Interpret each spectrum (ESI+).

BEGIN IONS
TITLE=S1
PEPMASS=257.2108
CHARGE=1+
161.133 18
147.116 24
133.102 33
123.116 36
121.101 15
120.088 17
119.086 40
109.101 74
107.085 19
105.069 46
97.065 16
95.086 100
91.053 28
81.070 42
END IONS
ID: Composition C15H29O3+; not identified further. Confidence 0.99. Eluted at 6.2 min.
Peak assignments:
161.133 C12H17+ (loss of C3H12O3)
133.102 C10H13+ (loss of C5H16O3)
123.116 C9H15+ (loss of C6H14O3)
121.101 C9H13+ (loss of C6H16O3)
119.086 C9H11+ (loss of C6H18O3)
109.101 C8H13+ (loss of C7H16O3)
107.085 C8H11+ (loss of C7H18O3)
105.069 C8H9+ (loss of C7H20O3)
97.065 C6H9O+ (loss of C9H20O2)
95.086 C7H11+ (loss of C8H18O3)
91.053 C7H7+ (loss of C8H22O3)
81.070 C6H9+ (loss of C9H20O3)

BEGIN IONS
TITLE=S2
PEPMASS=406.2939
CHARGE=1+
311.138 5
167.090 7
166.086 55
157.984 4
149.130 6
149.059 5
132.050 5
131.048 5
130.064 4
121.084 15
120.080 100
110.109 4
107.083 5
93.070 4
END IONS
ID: C24H40NO4+; most likely C24H39NO4 as [M+H]+. No structure assigned. Class: Carboxylic acids and derivatives. Confidence 0.93. Eluted at 6.2 min.
Peak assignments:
166.086 C9H12NO2+
149.059 C9H9O2+
131.048 C9H7O+
130.064 C9H8N+
120.080 C8H10N+

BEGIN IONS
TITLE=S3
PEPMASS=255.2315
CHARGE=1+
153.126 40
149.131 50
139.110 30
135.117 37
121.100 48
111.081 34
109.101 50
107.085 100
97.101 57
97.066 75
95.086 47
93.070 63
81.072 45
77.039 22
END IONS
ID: Composition C16H31O2+; not identified further. Confidence 0.97. Eluted at 6.5 min.
Peak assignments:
153.126 C10H17O+ (loss of C6H14O)
135.117 C10H15+ (loss of C6H16O2)
121.100 C9H13+ (loss of C7H18O2)
111.081 C7H11O+ (loss of C9H20O)
109.101 C8H13+ (loss of C8H18O2)
107.085 C8H11+ (loss of C8H20O2)
97.101 C7H13+ (loss of C9H18O2)
97.066 C6H9O+ (loss of C10H22O)
95.086 C7H11+ (loss of C9H20O2)
93.070 C7H9+ (loss of C9H22O2)
77.039 C6H5+ (loss of C10H26O2)

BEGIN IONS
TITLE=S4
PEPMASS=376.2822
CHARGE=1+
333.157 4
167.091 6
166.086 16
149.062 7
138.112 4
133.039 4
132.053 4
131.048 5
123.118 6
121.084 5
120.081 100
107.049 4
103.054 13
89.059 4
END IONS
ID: Tentative: N-Tetradecanoylphenylalanine (C23H37NO3, [M+H]+), CCCCCCCCCCCCCC(=O)NC(Cc1ccccc1)C(=O)O, or a close isomer. The spectrum does not place double bonds or branches. Eluted at 7.8 min.
Peak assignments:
166.086 C9H12NO2+
131.048 C9H7O+
120.081 C8H10N+
107.049 C7H7O+
103.054 C8H7+

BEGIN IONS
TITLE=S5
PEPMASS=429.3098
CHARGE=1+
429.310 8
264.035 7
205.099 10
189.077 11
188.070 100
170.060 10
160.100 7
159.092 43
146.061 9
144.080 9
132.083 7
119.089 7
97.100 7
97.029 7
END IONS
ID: C26H41N2O3+; most likely C26H40N2O3 as [M+H]+. No structure assigned. Confidence 0.98. Eluted at 7.9 min.
Peak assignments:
429.310 C26H41N2O3+ (precursor)
188.070 C11H10NO2+
170.060 C11H8NO+
159.092 C10H11N2+
146.061 C9H8NO+
144.080 C10H10N+
97.100 C7H13+
97.029 C5H5O2+
Candidates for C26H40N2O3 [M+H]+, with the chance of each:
3-(1H-indol-3-yl)-2-(pentadecanoylamino)propanoic acid, CCCCCCCCCCCCCCC(=O)NC(Cc1c[nH]c2ccccc12)C(=O)O (in silico): 16%
other: 84%

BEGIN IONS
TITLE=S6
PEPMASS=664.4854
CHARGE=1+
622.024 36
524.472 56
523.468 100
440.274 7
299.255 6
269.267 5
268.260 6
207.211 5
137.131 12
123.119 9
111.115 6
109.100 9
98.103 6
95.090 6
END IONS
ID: Composition C35H71NO8P+; not identified further. Confidence 1.00. Eluted at 9.3 min.
Peak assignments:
440.274 C20H43NO7P+
299.255 C18H35O3+
268.260 C17H34NO+
207.211 C15H27+
137.131 C10H17+
123.119 C9H15+
111.115 C8H15+
109.100 C8H13+

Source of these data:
Source given for the study: environmental samples
Instrument: maXis
Preparation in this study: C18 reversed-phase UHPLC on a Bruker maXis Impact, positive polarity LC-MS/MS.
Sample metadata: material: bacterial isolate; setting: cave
Project: Cave Bacteria Metabolic Profiling
Tags: Cave Bacteria
